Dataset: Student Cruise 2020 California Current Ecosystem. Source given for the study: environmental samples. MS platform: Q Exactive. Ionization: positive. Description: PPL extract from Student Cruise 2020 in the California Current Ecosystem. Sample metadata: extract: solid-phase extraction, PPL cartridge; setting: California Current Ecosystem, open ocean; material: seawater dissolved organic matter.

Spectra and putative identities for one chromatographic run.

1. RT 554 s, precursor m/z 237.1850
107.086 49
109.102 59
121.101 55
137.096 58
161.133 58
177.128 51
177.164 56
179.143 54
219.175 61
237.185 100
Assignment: Ion formula C15H25O2+; adduct and structure open. Class: Prenol lipids. (p = 1.00).
Assigned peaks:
107.086 = C8H11+ loss of C7H14O2
109.102 = C8H13+ loss of C7H12O2
121.101 = C9H13+ loss of C6H12O2
137.096 = C9H13O+ loss of C6H12O
161.133 = C12H17+ loss of C3H8O2
177.128 = C12H17O+ loss of C3H8O
177.164 = C13H21+ loss of C2H4O2
179.143 = C12H19O+ loss of C3H6O
219.175 = C15H23O+ loss of H2O
237.185 = C15H25O2+ precursor

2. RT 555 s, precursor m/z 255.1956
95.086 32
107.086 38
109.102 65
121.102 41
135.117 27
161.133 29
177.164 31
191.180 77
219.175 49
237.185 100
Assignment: Ion formula C15H27O3+; adduct and structure open. (p = 1.00).
Assigned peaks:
95.086 = C7H11+ loss of C8H16O3
107.086 = C8H11+ loss of C7H16O3
109.102 = C8H13+ loss of C7H14O3
121.102 = C9H13+ loss of C6H14O3
135.117 = C10H15+ loss of C5H12O3
161.133 = C12H17+ loss of C3H10O3
177.164 = C13H21+ loss of C2H6O3
191.180 = C14H23+ loss of CH2O2 + H2O
219.175 = C15H23O+ loss of 2 H2O
237.185 = C15H25O2+ loss of H2O

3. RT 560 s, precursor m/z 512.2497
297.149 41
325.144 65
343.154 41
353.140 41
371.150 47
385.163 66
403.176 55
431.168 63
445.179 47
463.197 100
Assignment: Ion C25H38NO10+, likely [M+NH4]+ of C25H34O10; structure open. (p = 0.93).
Assigned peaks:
403.176 = C22H27O7+ loss of C3H11NO3
463.197 = C24H31O9+ loss of CH7NO

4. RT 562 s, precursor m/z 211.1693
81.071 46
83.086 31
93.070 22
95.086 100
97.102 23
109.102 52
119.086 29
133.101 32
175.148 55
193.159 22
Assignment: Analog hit: 3-hydroxylauric acid | CCCCCCCCCC(O)CC(=O)O | [M+H-H2O]+ | delta +12.0000 | +C. That gives C13H23O2+. The formula is firmer than the structure.
Assigned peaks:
81.071 = C6H9+ loss of C7H14O2
83.086 = C6H11+ loss of C7H12O2
93.070 = C7H9+ loss of C6H14O2
95.086 = C7H11+ loss of C6H12O2
97.102 = C7H13+ loss of C6H10O2
109.102 = C8H13+ loss of C5H10O2
133.101 = C10H13+ loss of C3H10O2
175.148 = C13H19+ loss of 2 H2O
193.159 = C13H21O+ loss of H2O

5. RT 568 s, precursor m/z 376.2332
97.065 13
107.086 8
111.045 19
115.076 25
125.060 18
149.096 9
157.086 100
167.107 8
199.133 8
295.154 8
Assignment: Ion C18H34NO7+, likely [M+NH4]+ of C18H30O7; structure open. (p = 0.95).
Assigned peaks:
97.065 = C6H9O+
107.086 = C8H11+
111.045 = C6H7O2+
115.076 = C6H11O2+
125.060 = C7H9O2+
149.096 = C10H13O+
157.086 = C8H13O3+
167.107 = C10H15O2+
199.133 = C11H19O3+ loss of C7H15NO4

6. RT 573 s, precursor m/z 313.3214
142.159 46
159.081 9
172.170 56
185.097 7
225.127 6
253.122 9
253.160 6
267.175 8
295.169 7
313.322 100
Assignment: Ion C19H41N2O+, likely [M+H]+ of C19H40N2O; structure open. Class: Carboxylic acids and derivatives. (p = 0.93).
Assigned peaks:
142.159 = C9H20N+ loss of C10H21NO
172.170 = C10H22NO+ loss of C9H19N
313.322 = C19H41N2O+ precursor

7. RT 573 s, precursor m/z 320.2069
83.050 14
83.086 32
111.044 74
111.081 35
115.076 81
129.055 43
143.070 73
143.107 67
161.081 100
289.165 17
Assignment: Ion C15H30NO6+, likely [M+NH4]+ of C15H26O6; structure open. (p = 0.99).
Assigned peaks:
83.050 = C5H7O+
83.086 = C6H11+
111.044 = C6H7O2+
111.081 = C7H11O+
115.076 = C6H11O2+
129.055 = C6H9O3+ loss of C9H21NO3
143.070 = C7H11O3+ loss of C8H19NO3
143.107 = C8H15O2+ loss of C7H15NO4
161.081 = C7H13O4+ loss of C8H17NO2
289.165 = C14H25O6+ loss of CH5N

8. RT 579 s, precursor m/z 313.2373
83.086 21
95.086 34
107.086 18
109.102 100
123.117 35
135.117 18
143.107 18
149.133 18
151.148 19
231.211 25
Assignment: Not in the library, but it fragments like Nephrosteranic acid (CCCCCCCCCCCC1OC(=O)C(C)C1C(=O)O) offset by +14.0157 = +CH2. Likely C18H32O4, observed as [M+H]+. The formula is firmer than the structure.
Assigned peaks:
83.086 = C6H11+
95.086 = C7H11+
107.086 = C8H11+
109.102 = C8H13+
123.117 = C9H15+ loss of C9H18O4
135.117 = C10H15+ loss of C8H18O4
149.133 = C11H17+ loss of C7H16O4
151.148 = C11H19+ loss of C7H14O4
231.211 = C17H27+ loss of CH6O4

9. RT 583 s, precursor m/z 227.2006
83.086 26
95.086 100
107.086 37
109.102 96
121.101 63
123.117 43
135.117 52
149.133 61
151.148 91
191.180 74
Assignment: Ion formula C14H27O2+; adduct and structure open. (p = 1.00).
Assigned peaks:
83.086 = C6H11+ loss of C8H16O2
95.086 = C7H11+ loss of C7H16O2
107.086 = C8H11+ loss of C6H16O2
109.102 = C8H13+ loss of C6H14O2
121.101 = C9H13+ loss of C5H14O2
123.117 = C9H15+ loss of C5H12O2
149.133 = C11H17+ loss of C3H10O2
151.148 = C11H19+ loss of C3H8O2
191.180 = C14H23+ loss of 2 H2O

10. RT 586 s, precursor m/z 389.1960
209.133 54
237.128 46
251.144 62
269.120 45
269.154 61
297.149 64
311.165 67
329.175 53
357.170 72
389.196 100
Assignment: Ion formula C22H29O6+; adduct and structure open. (p = 1.00).
Assigned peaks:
209.133 = C16H17+ loss of C6H12O6
237.128 = C17H17O+ loss of C5H12O5
251.144 = C18H19O+ loss of C4H10O5
269.154 = C18H21O2+ loss of C4H8O4
297.149 = C19H21O3+ loss of C3H8O3
311.165 = C20H23O3+ loss of C2H6O3
329.175 = C20H25O4+ loss of C2H4O2
357.170 = C21H25O5+ loss of CH4O
389.196 = C22H29O6+ precursor

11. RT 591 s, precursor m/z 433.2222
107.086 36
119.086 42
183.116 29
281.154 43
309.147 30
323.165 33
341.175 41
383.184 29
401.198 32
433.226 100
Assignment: Ion formula C24H33O7+; adduct and structure open. (p = 1.00).
Assigned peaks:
107.086 = C8H11+
119.086 = C9H11+
281.154 = C19H21O2+ loss of C5H12O5
323.165 = C21H23O3+ loss of C3H10O4
341.175 = C21H25O4+ loss of C3H8O3
401.198 = C23H29O6+ loss of CH4O
433.226 = C24H33O7+ precursor

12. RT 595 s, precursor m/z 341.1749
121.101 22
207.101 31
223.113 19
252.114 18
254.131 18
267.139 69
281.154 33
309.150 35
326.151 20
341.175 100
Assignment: Ion formula C21H25O4+; adduct and structure open. (p = 0.98).
Assigned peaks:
121.101 = C9H13+
223.113 = C16H15O+ loss of C5H10O3
254.131 = C17H18O2+•
267.139 = C18H19O2+ loss of C3H6O2
281.154 = C19H21O2+ loss of C2H4O2
309.150 = C20H21O3+ loss of CH4O
341.175 = C21H25O4+ precursor

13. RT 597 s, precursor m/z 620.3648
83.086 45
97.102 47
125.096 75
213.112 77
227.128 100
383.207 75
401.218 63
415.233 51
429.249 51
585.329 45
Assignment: Ion C30H54NO12+, likely [M+NH4]+ of C30H50O12; structure open. Class: Glycerolipids. (p = 1.00).
Assigned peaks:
83.086 = C6H11+
97.102 = C7H13+
125.096 = C8H13O+
213.112 = C11H17O4+
227.128 = C12H19O4+
383.207 = C20H31O7+
401.218 = C20H33O8+
415.233 = C21H35O8+
429.249 = C22H37O8+ loss of C8H17NO4
585.329 = C30H49O11+ loss of H2O + NH3

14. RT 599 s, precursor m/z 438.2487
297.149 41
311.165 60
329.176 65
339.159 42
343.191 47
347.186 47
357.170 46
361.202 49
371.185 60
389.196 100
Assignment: Ion C23H36NO7+, likely [M+NH4]+ of C23H32O7; structure open. (p = 0.97).
Assigned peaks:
311.165 = C20H23O3+ loss of C3H13NO4
329.176 = C20H25O4+ loss of C3H11NO3
343.191 = C21H27O4+ loss of C2H9NO3
347.186 = C20H27O5+ loss of C3H9NO2
357.170 = C21H25O5+ loss of C2H11NO2
361.202 = C21H29O5+ loss of C2H7NO2
389.196 = C22H29O6+ loss of CH7NO

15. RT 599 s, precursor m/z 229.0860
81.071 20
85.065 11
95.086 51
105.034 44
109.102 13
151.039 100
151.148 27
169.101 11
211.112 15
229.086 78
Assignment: Ion C14H13O3+, likely [M+H]+ of C14H12O3; structure open. Class: Benzene and substituted derivatives. (p = 0.99).
Assigned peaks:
81.071 = C6H9+ loss of C8H4O3
105.034 = C7H5O+ loss of C7H8O2
151.039 = C8H7O3+ loss of C6H6
229.086 = C14H13O3+ precursor

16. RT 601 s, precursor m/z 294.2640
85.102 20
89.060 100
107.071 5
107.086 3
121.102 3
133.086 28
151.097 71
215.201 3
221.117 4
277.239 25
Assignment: Ion C15H36NO4+, likely [M+NH4]+ of C15H32O4; structure open. (p = 0.98).
Chance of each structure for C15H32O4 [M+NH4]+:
45% 2-[2-(2-nonoxyethoxy)ethoxy]ethanol, CCCCCCCCCOCCOCCOCCO
4% 2-[2-[2-(7-methyloctoxy)ethoxy]ethoxy]ethanol, CC(C)CCCCCCOCCOCCOCCO
51% something else
Assigned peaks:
85.102 = C6H13+
107.071 = C4H11O3+ loss of C11H25NO
151.097 = C6H15O4+ loss of C9H21N
277.239 = C15H33O4+ loss of NH3

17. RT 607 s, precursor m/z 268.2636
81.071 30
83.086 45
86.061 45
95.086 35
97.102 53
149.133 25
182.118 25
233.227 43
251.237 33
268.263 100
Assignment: Ion formula C17H34NO+; adduct and structure open. (p = 1.00).
Assigned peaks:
81.071 = C6H9+ loss of C11H25NO
83.086 = C6H11+ loss of C11H23NO
86.061 = C4H8NO+ loss of C13H26
95.086 = C7H11+ loss of C10H23NO
97.102 = C7H13+ loss of C10H21NO
233.227 = C17H29+ loss of H2O + NH3
251.237 = C17H31O+ loss of NH3
268.263 = C17H34NO+ precursor

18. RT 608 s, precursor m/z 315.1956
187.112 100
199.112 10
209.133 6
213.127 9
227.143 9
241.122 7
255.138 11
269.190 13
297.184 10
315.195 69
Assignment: Tentative: 1,4a-dimethyl-9-oxo-7-propan-2-yl-3,4,10,10a-tetrahydro-2H-phenanthrene-1-carboxylic acid (C20H26O3, [M+H]+), CC(C)c1ccc2c(c1)C(=O)CC1C(C)(C(=O)O)CCCC21C, or a close isomer. Compound class: Lipids and lipid-like molecules / Prenol lipids.
Assigned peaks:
187.112 = C13H15O+ loss of C7H12O2
199.112 = C14H15O+ loss of C6H12O2
209.133 = C16H17+ loss of C4H10O3
213.127 = C15H17O+ loss of C5H10O2
227.143 = C16H19O+ loss of C4H8O2
269.190 = C19H25O+ loss of CH2O2
315.195 = C20H27O3+ precursor

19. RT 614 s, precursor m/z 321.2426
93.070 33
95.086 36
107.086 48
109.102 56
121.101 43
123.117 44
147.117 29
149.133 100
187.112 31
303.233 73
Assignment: Ion formula C20H33O3+; adduct and structure open. Class: Prenol lipids. (p = 1.00).
Assigned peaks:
93.070 = C7H9+
95.086 = C7H11+
107.086 = C8H11+
109.102 = C8H13+
121.101 = C9H13+
123.117 = C9H15+ loss of C11H18O3
147.117 = C11H15+ loss of C9H18O3
149.133 = C11H17+ loss of C9H16O3
303.233 = C20H31O2+ loss of H2O

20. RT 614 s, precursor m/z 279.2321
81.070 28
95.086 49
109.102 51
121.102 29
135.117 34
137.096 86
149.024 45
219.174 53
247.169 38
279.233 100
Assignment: Ion formula C18H31O2+; adduct and structure open. (p = 1.00).
Assigned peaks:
81.070 = C6H9+ loss of C12H22O2
95.086 = C7H11+ loss of C11H20O2
109.102 = C8H13+ loss of C10H18O2
121.102 = C9H13+ loss of C9H18O2
135.117 = C10H15+ loss of C8H16O2
137.096 = C9H13O+ loss of C9H18O
219.174 = C15H23O+ loss of C3H8O
279.233 = C18H31O2+ precursor

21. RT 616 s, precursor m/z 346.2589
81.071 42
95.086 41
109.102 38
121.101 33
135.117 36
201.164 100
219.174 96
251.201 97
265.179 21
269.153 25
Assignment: Ion C18H36NO5+, likely [M+NH4]+ of C18H32O5; structure open. (p = 0.98).
Assigned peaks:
81.071 = C6H9+
95.086 = C7H11+
109.102 = C8H13+
121.101 = C9H13+
135.117 = C10H15+
201.164 = C15H21+ loss of C3H15NO5
219.174 = C15H23O+ loss of C3H13NO4
251.201 = C16H27O2+ loss of C2H9NO3

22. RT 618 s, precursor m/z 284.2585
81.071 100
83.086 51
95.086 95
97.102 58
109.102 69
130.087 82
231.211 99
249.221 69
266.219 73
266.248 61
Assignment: Ion formula C17H34NO2+; adduct and structure open. (p = 0.99).
Assigned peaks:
81.071 = C6H9+
83.086 = C6H11+
95.086 = C7H11+ loss of C10H23NO2
97.102 = C7H13+ loss of C10H21NO2
109.102 = C8H13+ loss of C9H21NO2
130.087 = C6H12NO2+ loss of C11H22
231.211 = C17H27+ loss of 2 H2O + NH3
266.248 = C17H32NO+ loss of H2O

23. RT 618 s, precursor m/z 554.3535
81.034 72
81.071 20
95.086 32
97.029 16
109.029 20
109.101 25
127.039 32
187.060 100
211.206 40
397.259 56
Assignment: Ion C26H52NO11+, likely [M+NH4]+ of C26H48O11; structure open. Class: Saccharolipids. (p = 0.96).
Assigned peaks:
81.034 = C5H5O+
81.071 = C6H9+
95.086 = C7H11+
97.029 = C5H5O2+
109.029 = C6H5O2+
109.101 = C8H13+
127.039 = C6H7O3+
187.060 = C8H11O5+
211.206 = C14H27O+

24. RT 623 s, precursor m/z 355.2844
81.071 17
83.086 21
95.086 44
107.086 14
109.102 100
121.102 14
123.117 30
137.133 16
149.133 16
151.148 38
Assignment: Ion C21H39O4+, likely [M+H]+ of C21H38O4; structure open. (p = 0.80).
Assigned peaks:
81.071 = C6H9+
83.086 = C6H11+
95.086 = C7H11+
107.086 = C8H11+
109.102 = C8H13+
121.102 = C9H13+
123.117 = C9H15+
137.133 = C10H17+
149.133 = C11H17+
151.148 = C11H19+

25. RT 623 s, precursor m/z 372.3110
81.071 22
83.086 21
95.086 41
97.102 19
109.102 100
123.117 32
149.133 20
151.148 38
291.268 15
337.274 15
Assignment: Ion formula C21H42NO4+; adduct and structure open. (p = 1.00).
Assigned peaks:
81.071 = C6H9+
83.086 = C6H11+
95.086 = C7H11+
97.102 = C7H13+
109.102 = C8H13+
123.117 = C9H15+
149.133 = C11H17+
151.148 = C11H19+
291.268 = C20H35O+ loss of CH7NO3

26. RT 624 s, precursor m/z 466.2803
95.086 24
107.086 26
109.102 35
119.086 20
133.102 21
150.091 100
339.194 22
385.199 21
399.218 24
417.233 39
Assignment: Ion formula C25H40NO7+; adduct and structure open. (p = 0.99).
Assigned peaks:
95.086 = C7H11+
107.086 = C8H11+
109.102 = C8H13+
119.086 = C9H11+
133.102 = C10H13+
150.091 = C9H12NO+
399.218 = C24H31O5+ loss of CH9NO2

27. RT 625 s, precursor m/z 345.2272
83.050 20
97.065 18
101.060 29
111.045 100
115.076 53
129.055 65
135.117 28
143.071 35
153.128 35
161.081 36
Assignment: Ion C18H33O6+, likely [M+H]+ of C18H32O6; structure open. Class: Fatty Acyls. (p = 0.97).
Assigned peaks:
83.050 = C5H7O+
97.065 = C6H9O+
101.060 = C5H9O2+
111.045 = C6H7O2+
115.076 = C6H11O2+
129.055 = C6H9O3+
135.117 = C10H15+
143.071 = C7H11O3+
153.128 = C10H17O+ loss of C8H16O5
161.081 = C7H13O4+ loss of C11H20O2

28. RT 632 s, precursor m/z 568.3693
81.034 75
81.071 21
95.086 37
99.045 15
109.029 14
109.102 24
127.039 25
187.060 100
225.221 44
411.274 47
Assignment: Ion C27H54NO11+, likely [M+NH4]+ of C27H50O11; structure open. Class: Saccharolipids. (p = 0.96).
Assigned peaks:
81.034 = C5H5O+
81.071 = C6H9+
95.086 = C7H11+
99.045 = C5H7O2+
109.029 = C6H5O2+
109.102 = C8H13+
127.039 = C6H7O3+
187.060 = C8H11O5+

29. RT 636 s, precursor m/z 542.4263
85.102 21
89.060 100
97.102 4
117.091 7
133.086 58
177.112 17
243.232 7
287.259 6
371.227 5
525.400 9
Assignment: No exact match. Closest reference: Polidocanol, CCCCCCCCCCCCOCCOCCOCCOCCOCCOCCOCCOCCOCCO ([M+NH4]+ 600.4681), shifted by -58.0419 (-C3H6O). That gives C27H56O9 ([M+NH4]+). The scaffold is a hypothesis.
Assigned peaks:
85.102 = C6H13+
89.060 = C4H9O2+
97.102 = C7H13+
117.091 = C6H13O2+
133.086 = C6H13O3+
177.112 = C8H17O4+
243.232 = C15H31O2+

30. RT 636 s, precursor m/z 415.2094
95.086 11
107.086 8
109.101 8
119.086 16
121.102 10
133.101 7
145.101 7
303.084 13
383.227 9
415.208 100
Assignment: Ion C22H32NaO6+, likely [M+Na]+ of C22H32O6; structure open. (p = 0.91).
Assigned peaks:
95.086 = C7H11+
107.086 = C8H11+
109.101 = C8H13+
119.086 = C9H11+
121.102 = C9H13+
133.101 = C10H13+
145.101 = C11H13+
415.208 = C22H32NaO6+ precursor

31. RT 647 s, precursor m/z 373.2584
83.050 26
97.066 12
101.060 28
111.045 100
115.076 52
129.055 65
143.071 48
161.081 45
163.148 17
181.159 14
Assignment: Ion C20H37O6+, likely [M+H]+ of C20H36O6; structure open. Class: Fatty Acyls. (p = 0.98).
Assigned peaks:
83.050 = C5H7O+
97.066 = C6H9O+
101.060 = C5H9O2+
111.045 = C6H7O2+
115.076 = C6H11O2+
129.055 = C6H9O3+
143.071 = C7H11O3+
161.081 = C7H13O4+
163.148 = C12H19+
181.159 = C12H21O+ loss of C8H16O5

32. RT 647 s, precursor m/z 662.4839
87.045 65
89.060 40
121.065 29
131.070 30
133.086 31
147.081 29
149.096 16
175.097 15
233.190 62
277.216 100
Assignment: Ion C35H68NO10+, likely [M+NH4]+ of C35H64O10; structure open. (p = 0.96).
Assigned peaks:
87.045 = C4H7O2+
121.065 = C8H9O+
131.070 = C6H11O3+
147.081 = C10H11O+
149.096 = C10H13O+
175.097 = C8H15O4+
233.190 = C16H25O+
277.216 = C18H29O2+

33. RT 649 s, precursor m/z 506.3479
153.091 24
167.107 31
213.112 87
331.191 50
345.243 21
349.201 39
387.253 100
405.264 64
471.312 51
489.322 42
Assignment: Ion C29H48NO6+, likely [M+NH4]+ of C29H44O6; structure open. (p = 0.98).
Assigned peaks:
153.091 = C9H13O2+
167.107 = C10H15O2+
213.112 = C11H17O4+
331.191 = C20H27O4+ loss of C9H21NO2
345.243 = C22H33O3+ loss of C7H15NO3
349.201 = C20H29O5+ loss of C9H19NO
387.253 = C24H35O4+ loss of C5H13NO2
471.312 = C29H43O5+ loss of H2O + NH3
489.322 = C29H45O6+ loss of NH3

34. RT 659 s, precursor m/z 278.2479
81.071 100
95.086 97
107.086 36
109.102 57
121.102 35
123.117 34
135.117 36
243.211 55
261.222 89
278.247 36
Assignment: Ion formula C18H32NO+; adduct and structure open. (p = 0.96).
Assigned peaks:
81.071 = C6H9+ loss of C12H23NO
95.086 = C7H11+ loss of C11H21NO
107.086 = C8H11+ loss of C10H21NO
109.102 = C8H13+ loss of C10H19NO
121.102 = C9H13+ loss of C9H19NO
123.117 = C9H15+ loss of C9H17NO
135.117 = C10H15+ loss of C8H17NO
261.222 = C18H29O+ loss of NH3
278.247 = C18H32NO+ precursor

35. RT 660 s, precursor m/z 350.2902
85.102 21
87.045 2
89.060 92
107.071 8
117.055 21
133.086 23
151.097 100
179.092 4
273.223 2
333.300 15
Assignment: Ion C18H40NO5+, likely [M+NH4]+ of C18H36O5; structure open. Class: Carboxylic acids and derivatives. (p = 0.96).
Chance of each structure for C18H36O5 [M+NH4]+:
8% CCCCCCCCCCCOCCOCCOCC(=O)OC (in silico)
4% CCCCCCCCCCCOCCOCCOCCOC=O (in silico)
88% something else
Assigned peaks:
85.102 = C6H13+
107.071 = C4H11O3+
117.055 = C5H9O3+
151.097 = C6H15O4+ loss of C12H25NO

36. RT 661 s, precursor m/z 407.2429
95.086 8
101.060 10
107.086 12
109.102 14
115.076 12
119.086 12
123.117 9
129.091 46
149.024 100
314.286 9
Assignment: Ion formula C23H35O6+; adduct and structure open. (p = 0.91).
Assigned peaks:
95.086 = C7H11+
101.060 = C5H9O2+
107.086 = C8H11+
109.102 = C8H13+
115.076 = C6H11O2+
119.086 = C9H11+
123.117 = C9H15+
129.091 = C7H13O2+
149.024 = C8H5O3+

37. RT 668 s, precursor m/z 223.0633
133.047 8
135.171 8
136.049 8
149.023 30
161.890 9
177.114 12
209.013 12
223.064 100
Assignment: Unknown.

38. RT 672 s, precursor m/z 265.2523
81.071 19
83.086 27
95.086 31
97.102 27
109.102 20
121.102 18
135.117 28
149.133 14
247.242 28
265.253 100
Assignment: Ion formula C18H33O+; adduct and structure open. Class: Fatty Acyls. (p = 1.00).
Assigned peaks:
81.071 = C6H9+ loss of C12H24O
83.086 = C6H11+ loss of C12H22O
95.086 = C7H11+ loss of C11H22O
97.102 = C7H13+ loss of C11H20O
109.102 = C8H13+ loss of C10H20O
121.102 = C9H13+ loss of C9H20O
135.117 = C10H15+ loss of C8H18O
149.133 = C11H17+ loss of C7H16O
247.242 = C18H31+ loss of H2O
265.253 = C18H33O+ precursor

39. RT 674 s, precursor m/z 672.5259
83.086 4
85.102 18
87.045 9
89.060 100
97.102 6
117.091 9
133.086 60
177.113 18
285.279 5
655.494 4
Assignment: Ion C34H74NO11+, likely [M+NH4]+ of C34H70O11; structure open. Class: Organooxygen compounds. (p = 0.96).
Chance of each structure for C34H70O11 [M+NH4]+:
50% CCCCCCCCCCCCCCOCCOCCOCCOCCOCCOCCOCCOCCOCCOCCO
50% something else
Assigned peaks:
85.102 = C6H13+
87.045 = C4H7O2+
89.060 = C4H9O2+
97.102 = C7H13+
117.091 = C6H13O2+
133.086 = C6H13O3+
177.113 = C8H17O4+
285.279 = C18H37O2+
